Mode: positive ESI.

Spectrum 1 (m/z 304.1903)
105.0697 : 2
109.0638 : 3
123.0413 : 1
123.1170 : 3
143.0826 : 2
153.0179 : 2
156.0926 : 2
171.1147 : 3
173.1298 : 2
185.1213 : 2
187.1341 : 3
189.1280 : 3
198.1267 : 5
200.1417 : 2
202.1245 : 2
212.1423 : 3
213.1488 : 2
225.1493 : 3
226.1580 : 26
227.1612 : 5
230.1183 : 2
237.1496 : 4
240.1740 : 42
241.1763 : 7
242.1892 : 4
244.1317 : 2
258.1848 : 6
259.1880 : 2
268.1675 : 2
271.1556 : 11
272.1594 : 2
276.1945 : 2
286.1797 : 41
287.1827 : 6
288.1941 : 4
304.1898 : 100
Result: The ion is C18H26NO3+. Estimated probability 0.98. tR 3.7 min.
Peak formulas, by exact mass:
- m/z 109.0638 C7H9O+
- m/z 123.1170 C9H15+
- m/z 198.1267 C14H16N+
- m/z 200.1417 C14H18N+
- m/z 212.1423 C15H18N+ (C3H8O3 lost)
- m/z 213.1488 C12H21O3+ (C6H5N lost)
- m/z 226.1580 C16H20N+ (C2H6O3 lost)
- m/z 240.1740 C17H22N+ (CH2O2 + H2O lost)
- m/z 242.1892 C17H24N+ (CH2O3 lost)
- m/z 244.1317 C15H18NO2+ (C3H8O lost)
- m/z 258.1848 C17H24NO+ (CH2O2 lost)
- m/z 268.1675 C18H22NO+ (2 H2O lost)
- m/z 271.1556 C17H21NO2+•
- m/z 286.1797 C18H24NO2+ (H2O lost)
- m/z 304.1898 C18H26NO3+ (precursor)

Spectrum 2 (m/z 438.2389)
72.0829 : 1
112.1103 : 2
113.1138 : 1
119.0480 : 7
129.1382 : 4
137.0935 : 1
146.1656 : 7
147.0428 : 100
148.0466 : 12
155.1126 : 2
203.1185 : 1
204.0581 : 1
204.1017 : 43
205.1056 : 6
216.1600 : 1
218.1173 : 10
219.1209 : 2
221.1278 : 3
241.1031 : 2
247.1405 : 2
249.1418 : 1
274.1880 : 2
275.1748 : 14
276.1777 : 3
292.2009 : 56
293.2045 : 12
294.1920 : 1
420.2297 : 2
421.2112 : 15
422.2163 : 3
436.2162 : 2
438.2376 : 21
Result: The ion is C25H32N3O4+. Estimated probability 1.00. tR 3.7 min.
Peak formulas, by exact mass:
- m/z 119.0480 C8H7O+
- m/z 147.0428 C9H7O2+
- m/z 204.1017 C12H14NO2+
- m/z 218.1173 C13H16NO2+
- m/z 275.1748 C16H23N2O2+
- m/z 292.2009 C16H26N3O2+
- m/z 421.2112 C25H29N2O4+ (NH3 lost)
- m/z 438.2376 C25H32N3O4+ (precursor)

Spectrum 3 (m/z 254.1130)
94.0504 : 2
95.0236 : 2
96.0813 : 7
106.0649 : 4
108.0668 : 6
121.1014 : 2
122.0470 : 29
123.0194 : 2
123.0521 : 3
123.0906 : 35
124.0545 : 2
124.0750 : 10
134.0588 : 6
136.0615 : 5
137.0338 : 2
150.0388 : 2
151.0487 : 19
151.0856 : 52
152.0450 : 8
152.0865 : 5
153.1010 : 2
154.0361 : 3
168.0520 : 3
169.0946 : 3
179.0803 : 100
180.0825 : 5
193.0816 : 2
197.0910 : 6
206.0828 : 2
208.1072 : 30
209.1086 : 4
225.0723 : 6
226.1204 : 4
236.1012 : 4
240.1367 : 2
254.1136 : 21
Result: Ion C11H16N3O4+, likely [M+H]+ of C11H15N3O4; structure open. Likely class: Carboxylic acids and derivatives. Estimated probability 0.96. tR 3.8 min.
Peak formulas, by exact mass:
- m/z 96.0813 C6H10N+
- m/z 122.0470 C6H6N2O+•
- m/z 123.0906 C7H11N2+
- m/z 124.0750 C7H10NO+
- m/z 134.0588 C8H8NO+
- m/z 151.0487 C7H7N2O2+
- m/z 151.0856 C8H11N2O+
- m/z 152.0450 C6H6N3O2+
- m/z 179.0803 C9H11N2O2+ (C2H5NO2 lost)
- m/z 197.0910 C9H13N2O3+ (C2H3NO lost)
- m/z 208.1072 C10H14N3O2+ (CH2O2 lost)
- m/z 254.1136 C11H16N3O4+ (precursor)

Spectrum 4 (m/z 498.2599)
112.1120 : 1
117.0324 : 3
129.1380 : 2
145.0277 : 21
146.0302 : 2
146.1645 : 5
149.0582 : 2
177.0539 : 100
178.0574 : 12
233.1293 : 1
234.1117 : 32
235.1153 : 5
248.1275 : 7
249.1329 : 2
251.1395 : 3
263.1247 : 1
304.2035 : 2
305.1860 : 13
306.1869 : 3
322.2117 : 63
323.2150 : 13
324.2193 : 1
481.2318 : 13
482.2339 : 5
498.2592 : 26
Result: The ion is C27H36N3O6+. Likely class: Phenols. Estimated probability 1.00. tR 3.8 min.
Peak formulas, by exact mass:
- m/z 145.0277 C9H5O2+
- m/z 146.1645 C7H20N3+
- m/z 177.0539 C10H9O3+
- m/z 234.1117 C13H16NO3+
- m/z 248.1275 C14H18NO3+
- m/z 305.1860 C17H25N2O3+
- m/z 322.2117 C17H28N3O3+
- m/z 481.2318 C27H33N2O6+ (NH3 lost)
- m/z 498.2592 C27H36N3O6+ (precursor)

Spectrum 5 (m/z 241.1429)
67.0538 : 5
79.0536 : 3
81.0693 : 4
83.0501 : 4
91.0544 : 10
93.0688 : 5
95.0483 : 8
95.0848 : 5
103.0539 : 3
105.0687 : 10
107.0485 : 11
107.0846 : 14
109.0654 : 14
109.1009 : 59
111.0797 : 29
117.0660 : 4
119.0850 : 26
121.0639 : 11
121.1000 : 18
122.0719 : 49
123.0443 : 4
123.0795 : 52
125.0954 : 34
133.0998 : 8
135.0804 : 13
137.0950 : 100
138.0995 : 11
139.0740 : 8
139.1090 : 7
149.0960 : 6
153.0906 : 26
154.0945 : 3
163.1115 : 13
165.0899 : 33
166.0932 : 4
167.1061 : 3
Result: Ion C13H21O4+, likely [M+H]+ of C13H20O4; structure open. Estimated probability 0.97. tR 3.8 min.
Peak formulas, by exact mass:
- m/z 67.0538 C5H7+
- m/z 81.0693 C6H9+
- m/z 91.0544 C7H7+
- m/z 93.0688 C7H9+
- m/z 95.0483 C6H7O+
- m/z 95.0848 C7H11+
- m/z 105.0687 C8H9+
- m/z 107.0485 C7H7O+
- m/z 107.0846 C8H11+
- m/z 109.1009 C8H13+
- m/z 111.0797 C7H11O+
- m/z 119.0850 C9H11+
- m/z 121.0639 C8H9O+
- m/z 121.1000 C9H13+
- m/z 122.0719 C8H10O+•
- m/z 123.0443 C7H7O2+
- m/z 123.0795 C8H11O+
- m/z 125.0954 C8H13O+
- m/z 133.0998 C10H13+
- m/z 135.0804 C9H11O+
- m/z 137.0950 C9H13O+
- m/z 139.0740 C8H11O2+
- m/z 149.0960 C10H13O+ (C3H8O3 lost)
- m/z 153.0906 C9H13O2+ (C4H8O2 lost)
- m/z 163.1115 C11H15O+ (C2H6O3 lost)
- m/z 165.0899 C10H13O2+ (C3H8O2 lost)

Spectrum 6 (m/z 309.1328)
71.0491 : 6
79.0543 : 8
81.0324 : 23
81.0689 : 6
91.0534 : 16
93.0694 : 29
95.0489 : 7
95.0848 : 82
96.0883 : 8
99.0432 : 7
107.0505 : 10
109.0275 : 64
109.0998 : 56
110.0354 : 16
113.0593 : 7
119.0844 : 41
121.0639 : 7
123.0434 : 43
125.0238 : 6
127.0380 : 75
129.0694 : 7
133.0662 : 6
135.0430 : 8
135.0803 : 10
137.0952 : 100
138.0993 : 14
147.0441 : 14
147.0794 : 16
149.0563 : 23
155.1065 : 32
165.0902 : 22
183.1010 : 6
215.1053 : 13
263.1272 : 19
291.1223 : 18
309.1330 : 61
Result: Ion C16H21O6+, likely [M+H]+ of C16H20O6; structure open. Estimated probability 0.88. tR 3.8 min.
Peak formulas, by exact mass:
- m/z 71.0491 C4H7O+
- m/z 79.0543 C6H7+
- m/z 81.0324 C5H5O+
- m/z 81.0689 C6H9+
- m/z 91.0534 C7H7+
- m/z 93.0694 C7H9+
- m/z 95.0489 C6H7O+
- m/z 95.0848 C7H11+
- m/z 99.0432 C5H7O2+
- m/z 109.0275 C6H5O2+
- m/z 109.0998 C8H13+
- m/z 110.0354 C6H6O2+•
- m/z 113.0593 C6H9O2+
- m/z 119.0844 C9H11+
- m/z 121.0639 C8H9O+
- m/z 123.0434 C7H7O2+
- m/z 127.0380 C6H7O3+
- m/z 129.0694 C10H9+
- m/z 135.0430 C8H7O2+
- m/z 135.0803 C9H11O+
- m/z 137.0952 C9H13O+
- m/z 147.0441 C9H7O2+
- m/z 147.0794 C10H11O+
- m/z 155.1065 C9H15O2+
- m/z 165.0902 C10H13O2+
- m/z 183.1010 C10H15O3+
- m/z 215.1053 C14H15O2+ (C2H6O4 lost)
- m/z 263.1272 C15H19O4+ (CH2O2 lost)
- m/z 291.1223 C16H19O5+ (H2O lost)
- m/z 309.1330 C16H21O6+ (precursor)

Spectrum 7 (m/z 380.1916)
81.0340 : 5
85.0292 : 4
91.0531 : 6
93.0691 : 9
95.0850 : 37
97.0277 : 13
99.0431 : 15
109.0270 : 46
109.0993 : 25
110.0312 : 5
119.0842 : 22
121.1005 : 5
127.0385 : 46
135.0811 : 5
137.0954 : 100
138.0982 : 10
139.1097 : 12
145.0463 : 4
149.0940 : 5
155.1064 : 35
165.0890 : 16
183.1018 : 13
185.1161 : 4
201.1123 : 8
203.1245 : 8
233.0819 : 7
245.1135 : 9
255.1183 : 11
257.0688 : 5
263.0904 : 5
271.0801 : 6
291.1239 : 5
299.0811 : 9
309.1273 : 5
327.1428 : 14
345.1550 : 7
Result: Ion C16H30NO9+, likely [M+NH4]+ of C16H26O9; structure open. Likely class: Saccharolipids. Estimated probability 0.97. tR 3.9 min.
Peak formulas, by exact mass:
- m/z 81.0340 C5H5O+
- m/z 91.0531 C7H7+
- m/z 93.0691 C7H9+
- m/z 95.0850 C7H11+
- m/z 97.0277 C5H5O2+
- m/z 99.0431 C5H7O2+
- m/z 109.0270 C6H5O2+
- m/z 119.0842 C9H11+
- m/z 121.1005 C9H13+
- m/z 127.0385 C6H7O3+
- m/z 137.0954 C9H13O+
- m/z 155.1064 C9H15O2+
- m/z 183.1018 C10H15O3+
- m/z 201.1123 C10H17O4+
- m/z 263.0904 C14H15O5+
- m/z 327.1428 C16H23O7+ (2 H2O + NH3 lost)

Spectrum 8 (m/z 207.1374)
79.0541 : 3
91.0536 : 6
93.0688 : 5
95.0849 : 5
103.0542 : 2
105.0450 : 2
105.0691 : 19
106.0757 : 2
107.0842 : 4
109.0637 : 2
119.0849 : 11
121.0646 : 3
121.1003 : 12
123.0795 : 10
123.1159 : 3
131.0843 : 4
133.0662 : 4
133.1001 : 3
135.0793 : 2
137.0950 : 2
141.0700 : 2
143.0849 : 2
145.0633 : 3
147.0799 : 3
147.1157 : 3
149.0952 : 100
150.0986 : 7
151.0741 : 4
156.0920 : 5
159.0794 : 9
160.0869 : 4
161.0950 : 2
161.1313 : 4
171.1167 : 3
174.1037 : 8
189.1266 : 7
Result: The ion is C13H19O2+. Estimated probability 1.00. tR 3.9 min.
Peak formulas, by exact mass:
- m/z 91.0536 C7H7+
- m/z 93.0688 C7H9+
- m/z 95.0849 C7H11+
- m/z 105.0691 C8H9+
- m/z 119.0849 C9H11+ (C4H8O2 lost)
- m/z 121.1003 C9H13+ (C4H6O2 lost)
- m/z 123.0795 C8H11O+ (C5H8O lost)
- m/z 131.0843 C10H11+ (C3H8O2 lost)
- m/z 149.0952 C10H13O+ (C3H6O lost)
- m/z 159.0794 C11H11O+ (C2H8O lost)
- m/z 189.1266 C13H17O+ (H2O lost)

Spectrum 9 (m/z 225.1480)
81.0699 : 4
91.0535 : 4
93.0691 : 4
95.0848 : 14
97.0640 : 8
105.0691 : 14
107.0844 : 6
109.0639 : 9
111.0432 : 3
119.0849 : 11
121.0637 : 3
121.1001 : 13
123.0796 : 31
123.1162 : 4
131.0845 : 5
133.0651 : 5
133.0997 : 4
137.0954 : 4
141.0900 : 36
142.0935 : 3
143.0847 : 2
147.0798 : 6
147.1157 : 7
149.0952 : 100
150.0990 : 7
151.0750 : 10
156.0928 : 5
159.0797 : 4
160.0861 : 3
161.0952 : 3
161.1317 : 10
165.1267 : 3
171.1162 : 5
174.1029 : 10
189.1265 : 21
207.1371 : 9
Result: The ion is C13H21O3+. Estimated probability 1.00. tR 3.9 min.
Peak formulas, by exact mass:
- m/z 81.0699 C6H9+
- m/z 93.0691 C7H9+
- m/z 95.0848 C7H11+
- m/z 97.0640 C6H9O+
- m/z 105.0691 C8H9+
- m/z 107.0844 C8H11+
- m/z 109.0639 C7H9O+
- m/z 119.0849 C9H11+
- m/z 121.1001 C9H13+
- m/z 123.0796 C8H11O+
- m/z 131.0845 C10H11+ (C3H10O3 lost)
- m/z 141.0900 C8H13O2+ (C5H8O lost)
- m/z 147.0798 C10H11O+ (C3H10O2 lost)
- m/z 147.1157 C11H15+ (C2H6O3 lost)
- m/z 149.0952 C10H13O+ (C3H8O2 lost)
- m/z 151.0750 C9H11O2+ (C4H10O lost)
- m/z 159.0797 C11H11O+ (C2H10O2 lost)
- m/z 161.1317 C12H17+ (CH2O2 + H2O lost)
- m/z 171.1162 C13H15+ (3 H2O lost)
- m/z 174.1029 C12H14O+•
- m/z 189.1265 C13H17O+ (2 H2O lost)
- m/z 207.1371 C13H19O2+ (H2O lost)

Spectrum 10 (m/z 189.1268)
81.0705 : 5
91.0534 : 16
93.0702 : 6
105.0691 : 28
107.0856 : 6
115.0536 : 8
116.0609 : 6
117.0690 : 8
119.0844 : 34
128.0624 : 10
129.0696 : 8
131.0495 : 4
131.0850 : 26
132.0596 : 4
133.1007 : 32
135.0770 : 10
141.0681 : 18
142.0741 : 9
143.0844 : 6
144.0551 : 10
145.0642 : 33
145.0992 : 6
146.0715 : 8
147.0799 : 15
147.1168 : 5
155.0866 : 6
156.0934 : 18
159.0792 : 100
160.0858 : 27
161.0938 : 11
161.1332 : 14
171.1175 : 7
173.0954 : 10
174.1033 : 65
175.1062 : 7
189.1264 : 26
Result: The ion is C13H17O+. Estimated probability 0.99. May be an in-source fragment of scan 9. tR 4.0 min.
Peak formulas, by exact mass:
- m/z 81.0705 C6H9+
- m/z 91.0534 C7H7+ (C6H10O lost)
- m/z 93.0702 C7H9+ (C6H8O lost)
- m/z 105.0691 C8H9+ (C5H8O lost)
- m/z 107.0856 C8H11+ (C5H6O lost)
- m/z 115.0536 C9H7+ (C4H10O lost)
- m/z 117.0690 C9H9+ (C4H8O lost)
- m/z 119.0844 C9H11+ (C4H6O lost)
- m/z 129.0696 C10H9+ (C3H8O lost)
- m/z 131.0495 C9H7O+ (C4H10 lost)
- m/z 131.0850 C10H11+ (C3H6O lost)
- m/z 133.1007 C10H13+ (C3H4O lost)
- m/z 143.0844 C11H11+ (C2H6O lost)
- m/z 145.0642 C10H9O+ (C3H8 lost)
- m/z 147.0799 C10H11O+ (C3H6 lost)
- m/z 147.1168 C11H15+ (C2H2O lost)
- m/z 156.0934 C12H12+•
- m/z 159.0792 C11H11O+ (C2H6 lost)
- m/z 173.0954 C12H13O+ (CH4 lost)
- m/z 174.1033 C12H14O+•
- m/z 189.1264 C13H17O+ (precursor)

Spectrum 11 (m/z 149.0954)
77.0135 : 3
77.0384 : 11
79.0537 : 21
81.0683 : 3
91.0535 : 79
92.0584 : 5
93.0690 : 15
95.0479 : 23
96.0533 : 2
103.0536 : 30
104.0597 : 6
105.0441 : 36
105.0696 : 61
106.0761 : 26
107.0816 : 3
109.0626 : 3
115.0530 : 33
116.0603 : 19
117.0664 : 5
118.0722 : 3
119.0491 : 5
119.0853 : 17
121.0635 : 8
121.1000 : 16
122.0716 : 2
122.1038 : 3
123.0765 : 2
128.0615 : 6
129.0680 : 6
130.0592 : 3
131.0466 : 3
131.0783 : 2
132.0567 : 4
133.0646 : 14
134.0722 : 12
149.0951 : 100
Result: The ion is C10H13O+. Estimated probability 1.00. Possibly an in-source product of scan 8. tR 4.0 min.
Peak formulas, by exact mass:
- m/z 77.0384 C6H5+ (C4H8O lost)
- m/z 79.0537 C6H7+ (C4H6O lost)
- m/z 91.0535 C7H7+ (C3H6O lost)
- m/z 93.0690 C7H9+ (C3H4O lost)
- m/z 95.0479 C6H7O+ (C4H6 lost)
- m/z 103.0536 C8H7+ (C2H6O lost)
- m/z 105.0696 C8H9+ (C2H4O lost)
- m/z 115.0530 C9H7+ (CH6O lost)
- m/z 119.0491 C8H7O+ (C2H6 lost)
- m/z 119.0853 C9H11+ (CH2O lost)
- m/z 121.0635 C8H9O+ (C2H4 lost)
- m/z 121.1000 C9H13+ (CO lost)
- m/z 133.0646 C9H9O+ (CH4 lost)
- m/z 134.0722 C9H10O+•
- m/z 149.0951 C10H13O+ (precursor)

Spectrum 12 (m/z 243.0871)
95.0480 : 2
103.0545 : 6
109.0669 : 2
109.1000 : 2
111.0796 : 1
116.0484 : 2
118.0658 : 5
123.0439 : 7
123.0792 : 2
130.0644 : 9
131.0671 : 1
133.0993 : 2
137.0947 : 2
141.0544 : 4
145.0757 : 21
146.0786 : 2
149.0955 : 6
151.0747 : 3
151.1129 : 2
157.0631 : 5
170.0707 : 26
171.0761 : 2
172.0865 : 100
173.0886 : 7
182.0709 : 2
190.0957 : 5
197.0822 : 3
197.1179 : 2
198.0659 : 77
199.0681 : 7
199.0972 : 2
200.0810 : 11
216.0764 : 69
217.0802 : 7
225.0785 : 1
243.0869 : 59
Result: Level 2: lumichrome | C12H10N4O2 | [M+H]+ | Cc1cc2nc3[nH]c(=O)[nH]c(=O)c3nc2cc1C No standard was run, so an isomer is possible. Belongs to Organoheterocyclic compounds > Pteridines and derivatives. tR 4.0 min.
Peak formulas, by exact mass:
- m/z 103.0545 C8H7+
- m/z 130.0644 C9H8N+
- m/z 145.0757 C9H9N2+ (C3H2N2O2 lost)
- m/z 170.0707 C10H8N3+ (C2H3NO2 lost)
- m/z 172.0865 C10H10N3+ (C2HNO2 lost)
- m/z 182.0709 C11H8N3+ (CH3NO2 lost)
- m/z 197.0822 C11H9N4+ (CH2O2 lost)
- m/z 198.0659 C11H8N3O+ (CH3NO lost)
- m/z 199.0972 C11H11N4+ (CO2 lost)
- m/z 200.0810 C11H10N3O+ (HNCO lost)
- m/z 216.0764 C11H10N3O2+ (HCN lost)
- m/z 243.0869 C12H11N4O2+ (precursor)

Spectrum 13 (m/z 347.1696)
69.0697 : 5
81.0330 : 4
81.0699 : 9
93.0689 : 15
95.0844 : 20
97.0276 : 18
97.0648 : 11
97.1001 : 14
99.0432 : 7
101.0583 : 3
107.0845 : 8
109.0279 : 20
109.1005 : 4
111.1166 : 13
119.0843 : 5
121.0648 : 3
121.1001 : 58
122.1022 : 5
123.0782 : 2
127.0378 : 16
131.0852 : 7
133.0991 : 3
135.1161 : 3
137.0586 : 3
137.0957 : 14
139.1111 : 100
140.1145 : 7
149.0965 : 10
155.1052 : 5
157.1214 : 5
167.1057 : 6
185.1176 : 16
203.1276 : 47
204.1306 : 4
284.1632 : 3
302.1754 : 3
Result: The ion is C16H27O8+. Estimated probability 0.99. tR 4.0 min.
Peak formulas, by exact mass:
- m/z 69.0697 C5H9+
- m/z 81.0699 C6H9+
- m/z 93.0689 C7H9+
- m/z 95.0844 C7H11+
- m/z 97.0276 C5H5O2+
- m/z 97.0648 C6H9O+
- m/z 97.1001 C7H13+
- m/z 99.0432 C5H7O2+
- m/z 107.0845 C8H11+
- m/z 109.0279 C6H5O2+
- m/z 109.1005 C8H13+
- m/z 111.1166 C8H15+
- m/z 119.0843 C9H11+
- m/z 121.1001 C9H13+
- m/z 127.0378 C6H7O3+
- m/z 131.0852 C10H11+
- m/z 137.0957 C9H13O+
- m/z 139.1111 C9H15O+
- m/z 155.1052 C9H15O2+
- m/z 157.1214 C9H17O2+
- m/z 167.1057 C10H15O2+
- m/z 203.1276 C10H19O4+

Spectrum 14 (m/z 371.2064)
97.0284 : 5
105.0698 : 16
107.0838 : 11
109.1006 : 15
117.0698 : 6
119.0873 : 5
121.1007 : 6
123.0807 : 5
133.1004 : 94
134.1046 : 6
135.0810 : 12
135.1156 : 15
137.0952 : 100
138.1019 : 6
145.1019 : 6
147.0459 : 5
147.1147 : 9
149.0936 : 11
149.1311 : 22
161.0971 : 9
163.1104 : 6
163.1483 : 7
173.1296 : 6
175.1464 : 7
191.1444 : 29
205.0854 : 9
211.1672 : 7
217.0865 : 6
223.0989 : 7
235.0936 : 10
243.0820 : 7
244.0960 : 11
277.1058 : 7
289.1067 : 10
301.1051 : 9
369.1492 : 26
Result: The ion is C19H31O7+. Estimated probability 1.00. tR 4.1 min.
Peak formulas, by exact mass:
- m/z 97.0284 C5H5O2+
- m/z 105.0698 C8H9+
- m/z 109.1006 C8H13+
- m/z 117.0698 C9H9+
- m/z 121.1007 C9H13+
- m/z 123.0807 C8H11O+
- m/z 133.1004 C10H13+
- m/z 135.1156 C10H15+
- m/z 137.0952 C9H13O+
- m/z 149.1311 C11H17+
- m/z 163.1104 C11H15O+
- m/z 163.1483 C12H19+
- m/z 175.1464 C13H19+
- m/z 211.1672 C13H23O2+

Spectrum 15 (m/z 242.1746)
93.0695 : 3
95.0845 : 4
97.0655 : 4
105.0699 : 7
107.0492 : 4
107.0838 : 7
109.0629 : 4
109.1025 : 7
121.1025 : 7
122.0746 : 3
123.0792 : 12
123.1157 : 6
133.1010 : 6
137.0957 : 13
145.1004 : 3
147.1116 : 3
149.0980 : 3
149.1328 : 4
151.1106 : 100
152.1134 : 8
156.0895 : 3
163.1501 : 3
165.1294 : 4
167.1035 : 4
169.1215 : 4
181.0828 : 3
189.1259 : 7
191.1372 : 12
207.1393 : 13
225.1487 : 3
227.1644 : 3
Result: Ion C13H24NO3+, likely [M+NH4]+ of C13H20O3; structure open. Estimated probability 0.90. tR 4.2 min.
Peak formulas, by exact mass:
- m/z 105.0699 C8H9+
- m/z 107.0492 C7H7O+
- m/z 123.0792 C8H11O+
- m/z 123.1157 C9H15+
- m/z 133.1010 C10H13+
- m/z 137.0957 C9H13O+
- m/z 151.1106 C10H15O+ (C3H9NO2 lost)
- m/z 189.1259 C13H17O+ (2 H2O + NH3 lost)

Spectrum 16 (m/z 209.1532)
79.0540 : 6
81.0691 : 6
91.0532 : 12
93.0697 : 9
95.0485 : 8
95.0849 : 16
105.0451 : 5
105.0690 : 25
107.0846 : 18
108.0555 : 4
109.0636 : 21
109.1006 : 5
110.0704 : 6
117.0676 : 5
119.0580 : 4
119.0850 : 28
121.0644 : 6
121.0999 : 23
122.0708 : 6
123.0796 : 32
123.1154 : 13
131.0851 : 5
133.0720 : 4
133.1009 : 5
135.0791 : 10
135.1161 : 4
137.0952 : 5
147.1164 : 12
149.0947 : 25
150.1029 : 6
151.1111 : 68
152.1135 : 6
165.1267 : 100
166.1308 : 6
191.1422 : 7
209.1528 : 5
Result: The ion is C13H21O2+. Estimated probability 1.00. tR 4.5 min.
Peak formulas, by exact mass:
- m/z 79.0540 C6H7+
- m/z 81.0691 C6H9+
- m/z 91.0532 C7H7+
- m/z 93.0697 C7H9+
- m/z 95.0485 C6H7O+
- m/z 95.0849 C7H11+
- m/z 105.0690 C8H9+
- m/z 107.0846 C8H11+
- m/z 109.0636 C7H9O+
- m/z 109.1006 C8H13+
- m/z 119.0850 C9H11+ (C4H10O2 lost)
- m/z 121.0644 C8H9O+ (C5H12O lost)
- m/z 121.0999 C9H13+ (C4H8O2 lost)
- m/z 123.0796 C8H11O+ (C5H10O lost)
- m/z 123.1154 C9H15+ (C4H6O2 lost)
- m/z 131.0851 C10H11+ (C3H10O2 lost)
- m/z 133.1009 C10H13+ (C3H8O2 lost)
- m/z 135.0791 C9H11O+ (C4H10O lost)
- m/z 137.0952 C9H13O+ (C4H8O lost)
- m/z 147.1164 C11H15+ (C2H6O2 lost)
- m/z 149.0947 C10H13O+ (C3H8O lost)
- m/z 151.1111 C10H15O+ (C3H6O lost)
- m/z 165.1267 C11H17O+ (C2H4O lost)
- m/z 191.1422 C13H19O+ (H2O lost)
- m/z 209.1528 C13H21O2+ (precursor)

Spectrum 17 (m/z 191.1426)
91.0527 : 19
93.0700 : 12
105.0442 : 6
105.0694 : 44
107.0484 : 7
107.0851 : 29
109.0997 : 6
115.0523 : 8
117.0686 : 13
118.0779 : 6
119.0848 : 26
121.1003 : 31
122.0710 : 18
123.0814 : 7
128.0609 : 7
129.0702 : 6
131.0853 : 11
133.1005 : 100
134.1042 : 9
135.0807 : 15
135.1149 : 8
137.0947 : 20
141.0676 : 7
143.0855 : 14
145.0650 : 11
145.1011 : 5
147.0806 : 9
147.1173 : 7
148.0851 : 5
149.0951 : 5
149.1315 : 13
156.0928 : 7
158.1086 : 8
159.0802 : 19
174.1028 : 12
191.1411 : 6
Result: The ion is C13H19O+. Estimated probability 1.00. tR 4.5 min.
Peak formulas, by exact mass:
- m/z 93.0700 C7H9+ (C6H10O lost)
- m/z 105.0694 C8H9+ (C5H10O lost)
- m/z 107.0484 C7H7O+ (C6H12 lost)
- m/z 107.0851 C8H11+ (C5H8O lost)
- m/z 109.0997 C8H13+ (C5H6O lost)
- m/z 117.0686 C9H9+ (C4H10O lost)
- m/z 119.0848 C9H11+ (C4H8O lost)
- m/z 121.1003 C9H13+ (C4H6O lost)
- m/z 129.0702 C10H9+ (C3H10O lost)
- m/z 131.0853 C10H11+ (C3H8O lost)
- m/z 133.1005 C10H13+ (C3H6O lost)
- m/z 135.0807 C9H11O+ (C4H8 lost)
- m/z 137.0947 C9H13O+ (C4H6 lost)
- m/z 143.0855 C11H11+ (C2H8O lost)
- m/z 145.1011 C11H13+ (C2H6O lost)
- m/z 147.0806 C10H11O+ (C3H8 lost)
- m/z 149.0951 C10H13O+ (C3H6 lost)
- m/z 149.1315 C11H17+ (C2H2O lost)
- m/z 191.1411 C13H19O+ (precursor)

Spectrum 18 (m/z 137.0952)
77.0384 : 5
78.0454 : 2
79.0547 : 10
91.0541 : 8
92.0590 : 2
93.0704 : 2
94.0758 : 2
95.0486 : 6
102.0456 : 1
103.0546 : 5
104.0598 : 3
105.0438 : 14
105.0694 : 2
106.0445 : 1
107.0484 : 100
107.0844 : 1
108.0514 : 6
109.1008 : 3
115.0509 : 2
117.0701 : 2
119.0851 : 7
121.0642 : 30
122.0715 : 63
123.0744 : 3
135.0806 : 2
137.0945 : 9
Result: Ion C9H13O+, likely [M+H]+ of C9H12O; structure open. Estimated probability 0.96. tR 4.6 min.
Candidates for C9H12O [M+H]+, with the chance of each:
- 2,4,4-trimethylcyclohexa-2,5-dien-1-one, CC1=CC(C)(C)C=CC1=O (5%)
- 4,5,6-trimethylcyclohexa-2,4-dien-1-one, CC1=C(C)C(C)C(=O)C=C1 (5%)
- 3,4,4-trimethylcyclohexa-2,5-dien-1-one, CC1=CC(=O)C=CC1(C)C (5%)
- 2,4,6-trimethylcyclohexa-2,5-dien-1-one, CC1=CC(C)C=C(C)C1=O (4%)
- 3,4,5-trimethylphenol, Cc1cc(O)cc(C)c1C (4%)
- none of these (77%)
Peak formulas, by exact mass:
- m/z 77.0384 C6H5+ (C3H8O lost)
- m/z 79.0547 C6H7+ (C3H6O lost)
- m/z 91.0541 C7H7+ (C2H6O lost)
- m/z 95.0486 C6H7O+ (C3H6 lost)
- m/z 103.0546 C8H7+ (CH6O lost)
- m/z 107.0484 C7H7O+ (C2H6 lost)
- m/z 119.0851 C9H11+ (H2O lost)
- m/z 121.0642 C8H9O+ (CH4 lost)
- m/z 122.0715 C8H10O+•
- m/z 137.0945 C9H13O+ (precursor)

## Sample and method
Source given for the study: food metagenome
Instrument: maXis
Preparation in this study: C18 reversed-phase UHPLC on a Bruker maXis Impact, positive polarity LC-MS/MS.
Method: maXis Impact C18 RP-UHPLC positive mode
Material: Raw Honey
Setting: food
Data set: GFOP CMI workshop test data
Accession: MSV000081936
